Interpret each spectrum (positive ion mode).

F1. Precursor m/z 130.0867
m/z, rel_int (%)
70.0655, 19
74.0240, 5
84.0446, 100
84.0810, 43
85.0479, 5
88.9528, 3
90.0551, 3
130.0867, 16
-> Ion formula C6H12NO2+; adduct and structure open. Likely class: Carboxylic acids and derivatives. Estimated probability 1.00. Elutes at 0.8 min.

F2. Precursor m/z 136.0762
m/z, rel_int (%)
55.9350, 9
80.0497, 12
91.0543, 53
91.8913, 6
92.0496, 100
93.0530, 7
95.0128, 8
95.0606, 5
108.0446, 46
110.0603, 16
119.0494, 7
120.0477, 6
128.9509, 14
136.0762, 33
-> Ion formula C8H10NO+; adduct and structure open. Estimated probability 1.00. Elutes at 1.1 min.

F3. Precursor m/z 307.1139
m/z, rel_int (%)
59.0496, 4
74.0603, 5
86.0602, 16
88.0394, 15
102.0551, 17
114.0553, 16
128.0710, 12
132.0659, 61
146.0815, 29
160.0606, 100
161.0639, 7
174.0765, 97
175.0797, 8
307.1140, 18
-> Likely formula C11H18N2O8 ([M+H]+, ion C11H19N2O8+). Likely class: Carboxylic acids and derivatives. Estimated probability 1.00. Elutes at 1.0 min.
Structure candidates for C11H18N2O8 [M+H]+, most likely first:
  CC(C(=O)O)N(CCN(CC(=O)O)CC(=O)O)CC(=O)O, p=14%
  COC(=O)CN(CCN(CC(=O)O)CC(=O)O)CC(=O)O (in silico), p=4%
  CC(CN(CC(=O)O)CC(=O)O)N(CC(=O)O)CC(=O)O, p=3%
  other, p=79%

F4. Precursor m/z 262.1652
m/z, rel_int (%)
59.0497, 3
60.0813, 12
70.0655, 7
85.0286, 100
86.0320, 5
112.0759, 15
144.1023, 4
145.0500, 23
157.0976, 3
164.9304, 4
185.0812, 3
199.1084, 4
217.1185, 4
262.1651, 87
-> Lipid: CAR 5:0;O (C12H23NO5, [M+H]+). Elutes at 1.1 min.

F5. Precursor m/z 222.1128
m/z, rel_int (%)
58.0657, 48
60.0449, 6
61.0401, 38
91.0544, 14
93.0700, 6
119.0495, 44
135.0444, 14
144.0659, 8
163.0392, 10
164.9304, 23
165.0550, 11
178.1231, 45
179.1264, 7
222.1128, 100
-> Ion formula C12H16NO3+; adduct and structure open. Estimated probability 1.00. Elutes at 0.8 min.

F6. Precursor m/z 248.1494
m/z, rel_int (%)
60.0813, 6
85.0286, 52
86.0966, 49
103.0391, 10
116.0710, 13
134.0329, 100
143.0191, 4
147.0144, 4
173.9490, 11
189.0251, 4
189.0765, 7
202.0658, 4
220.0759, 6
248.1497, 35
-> Level 3: CAR 4:0;O | C11H21NO5 | [M+H]+. Only the carbons, unsaturation and extra oxygens of the chain are known. Elutes at 0.9 min.

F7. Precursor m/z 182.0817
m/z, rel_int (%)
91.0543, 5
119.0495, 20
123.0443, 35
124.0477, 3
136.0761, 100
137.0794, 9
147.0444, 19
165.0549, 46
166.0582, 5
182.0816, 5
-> Neutral formula C9H11NO3 ([M+H]+); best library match Tyrosine, SMILES NC(Cc1ccc(O)cc1)C(=O)O. Belongs to Carboxylic acids and derivatives. Elutes at 0.9 min.

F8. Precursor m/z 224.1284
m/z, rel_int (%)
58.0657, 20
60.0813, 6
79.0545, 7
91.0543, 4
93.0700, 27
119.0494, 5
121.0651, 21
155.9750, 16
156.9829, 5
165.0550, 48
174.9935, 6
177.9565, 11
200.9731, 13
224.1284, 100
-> Ion formula C12H18NO3+; adduct and structure open. Estimated probability 1.00. Elutes at 1.0 min.

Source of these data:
Organism or sample type: Rattus norvegicus
MS platform: Q Exactive
Sample metadata: sex: male
Title: Nicotine Feeding Response Metabolomics
MassIVE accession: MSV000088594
